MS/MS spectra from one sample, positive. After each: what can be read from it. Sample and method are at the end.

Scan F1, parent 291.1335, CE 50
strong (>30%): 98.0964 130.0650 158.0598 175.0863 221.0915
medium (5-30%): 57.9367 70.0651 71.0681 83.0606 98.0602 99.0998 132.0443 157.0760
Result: Likely formula C15H18N2O4 ([M+H]+, ion C15H19N2O4+). Class: Carboxylic acids and derivatives. Estimated probability 0.93. Eluted at 8.2 min.
Peak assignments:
221.0915: C11H13N2O3+ (C4H6O lost)
175.0863: C10H11N2O+
158.0598: C10H8NO+
157.0760: C10H9N2+
132.0443: C8H6NO+
130.0650: C9H8N+
98.0964: C6H12N+
98.0602: C5H8NO+
83.0606: C4H7N2+
70.0651: C4H8N+
Chance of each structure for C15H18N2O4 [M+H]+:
2-(butanoylamino)-3-(5-hydroxy-1H-indol-3-yl)propanoic acid, CCCC(=O)NC(Cc1c[nH]c2ccc(O)cc12)C(=O)O, p=20%
CCCC(=O)NC(CC1C(=O)Nc2ccccc21)C(=O)O (in silico), p=3%
other, p=77%

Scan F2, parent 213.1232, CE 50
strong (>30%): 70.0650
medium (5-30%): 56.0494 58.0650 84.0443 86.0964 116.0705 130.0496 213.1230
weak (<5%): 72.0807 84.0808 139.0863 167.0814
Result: Composition C10H17N2O3+; not identified further. Class: Carboxylic acids and derivatives. Estimated probability 1.00. Eluted at 8.2 min.
Peak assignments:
213.1230: precursor
139.0863: C7H11N2O+ (C3H6O2 lost)
130.0496: C5H8NO3+ (C5H9N lost)
116.0705: C5H10NO2+ (C5H7NO lost)
86.0964: C5H12N+
84.0443: C4H6NO+
70.0650: C4H8N+
58.0650: C3H8N+
56.0494: C3H6N+

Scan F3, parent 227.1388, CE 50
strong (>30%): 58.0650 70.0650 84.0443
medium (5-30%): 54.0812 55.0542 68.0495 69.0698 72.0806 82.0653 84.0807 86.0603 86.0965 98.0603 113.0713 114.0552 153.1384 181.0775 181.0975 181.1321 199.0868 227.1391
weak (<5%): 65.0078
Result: Likely formula C11H18N2O3 ([M+H]+, ion C11H19N2O3+). Class: Carboxylic acids and derivatives. Estimated probability 0.92. Eluted at 8.2 min.
Peak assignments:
227.1391: precursor
181.0975: C9H13N2O2+ (C2H6O lost)
153.1384: C9H17N2+ (C2H2O3 lost)
114.0552: C5H8NO2+
113.0713: C5H9N2O+
98.0603: C5H8NO+
86.0965: C5H12N+
86.0603: C4H8NO+
84.0807: C5H10N+
84.0443: C4H6NO+
82.0653: C5H8N+
72.0806: C4H10N+
70.0650: C4H8N+
69.0698: C5H9+
68.0495: C4H6N+
58.0650: C3H8N+
55.0542: C4H7+
Chance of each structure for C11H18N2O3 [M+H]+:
cyclo(L-Leu-L-4-Hyp), CC(C)CC1NC(=O)C2CC(O)CN2C1=O, p=12%
CC(C)CC1NC(=O)C2C(O)CCN2C1=O, p=10%
CCC(C)C1NC(=O)C2C(O)CCN2C1=O, p=7%
CCC(C)C1NC(=O)C2CCC(O)N2C1=O, p=4%
Staphyloamide A, CCC(C)C1NC(=O)C2(O)CCCN2C1=O, p=4%
other, p=63%

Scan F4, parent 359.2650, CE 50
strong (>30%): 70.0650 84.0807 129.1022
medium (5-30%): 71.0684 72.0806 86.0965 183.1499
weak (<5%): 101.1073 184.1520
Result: Likely formula C17H34N4O4 ([M+H]+, ion C17H35N4O4+). Estimated probability 0.99. Eluted at 8.2 min.
Peak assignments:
183.1499: C10H19N2O+
129.1022: C6H13N2O+
86.0965: C5H12N+
84.0807: C5H10N+
72.0806: C4H10N+
70.0650: C4H8N+

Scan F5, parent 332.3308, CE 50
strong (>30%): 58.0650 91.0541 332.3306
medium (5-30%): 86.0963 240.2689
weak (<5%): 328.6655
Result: Composition C23H42N+; not identified further. Class: Benzene and substituted derivatives. Estimated probability 1.00. Eluted at 8.2 min.
Peak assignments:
332.3306: precursor
240.2689: C16H34N+ (C7H8 lost)
91.0541: C7H7+
86.0963: C5H12N+
58.0650: C3H8N+

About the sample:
Sample origin: Escherichia coli
Mass spectrometer: Thermo Orbitrap Exploris 240
Material: culture supernatant
Strain: clinical isolate
Time: 0 h
Dose: 4x MIC
Study: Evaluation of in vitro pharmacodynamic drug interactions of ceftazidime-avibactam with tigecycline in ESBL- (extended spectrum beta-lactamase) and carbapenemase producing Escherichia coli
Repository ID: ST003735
